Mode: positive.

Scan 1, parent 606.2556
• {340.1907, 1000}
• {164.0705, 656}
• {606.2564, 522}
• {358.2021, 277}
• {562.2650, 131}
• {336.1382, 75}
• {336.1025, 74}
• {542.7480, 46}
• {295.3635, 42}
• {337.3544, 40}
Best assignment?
Unassigned. Elutes at 3.6 min.

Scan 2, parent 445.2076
• {283.1539, 1000} (C15H23O5+)
• {247.1327, 154} (C15H19O3+)
• {229.1218, 102} (C15H17O2+)
• {85.0289, 73} (C4H5O2+)
• {219.1376, 54} (C14H19O2+)
What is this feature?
Ion C21H33O10+, likely [M+H]+ of C21H32O10; structure open. Elutes at 3.7 min.

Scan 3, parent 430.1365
• {136.0618, 1000} (C5H6N5+)
• {163.0390, 234} (C9H7O3+)
• {430.1375, 131} (C19H20N5O7+ (precursor))
• {268.1049, 44} (C10H14N5O4+)
Annotation?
Ion C19H20N5O7+, likely [M+H]+ of C19H19N5O7; structure open. Class: Purine nucleosides. Elutes at 3.7 min.
Possible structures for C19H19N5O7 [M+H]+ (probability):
Nc1ncnc2c1ncn2C1OC(COC(=O)C=Cc2ccc(O)c(O)c2)C(O)C1O (in silico) 0.23
other 0.77

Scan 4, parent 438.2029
• {270.1601, 1000} (C16H20N3O+)
• {392.1963, 551} (C23H26N3O3+ (CH2O2 lost))
• {421.1753, 441} (C24H25N2O5+ (NH3 lost))
• {137.0599, 368} (C8H9O2+)
• {438.2052, 359} (C24H28N3O5+ (precursor))
• {272.1281, 197} (C16H18NO3+)
• {303.0487, 182}
• {392.1503, 105} (C23H22NO5+ (CH6N2 lost))
• {154.0863, 95} (C8H12NO2+)
• {420.1945, 78} (C24H26N3O4+ (H2O lost))
• {336.2305, 74}
• {164.0708, 67} (C9H10NO2+)
• {166.9647, 58}
• {205.8904, 57}
Best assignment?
Ion C24H28N3O5+, likely [M+H]+ of C24H27N3O5; structure open. Elutes at 2.0 min.

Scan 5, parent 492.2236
• {492.2223, 1000} (C25H34NO9+ (precursor))
• {192.1017, 843} (C11H14NO2+)
• {330.1697, 489} (C19H24NO4+)
• {336.1495, 76}
• {299.1276, 74} (C18H19O4+)
• {175.0750, 61} (C11H11O2+)
• {224.1197, 47}
• {405.7249, 45}
• {336.2066, 42}
• {202.9054, 41}
• {482.2309, 39}
• {302.2643, 39}
• {336.2790, 38}
• {365.6967, 38}
• {99.9899, 35}
Best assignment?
Ion C25H34NO9+, likely [M+H]+ of C25H33NO9; structure open. Class: Isoquinolines and derivatives. Elutes at 3.5 min.

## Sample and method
Source: Piper nigrum
Instrument: Orbitrap Fusion
Sample: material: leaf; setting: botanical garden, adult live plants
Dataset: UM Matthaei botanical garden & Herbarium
Tags: Plant peptides
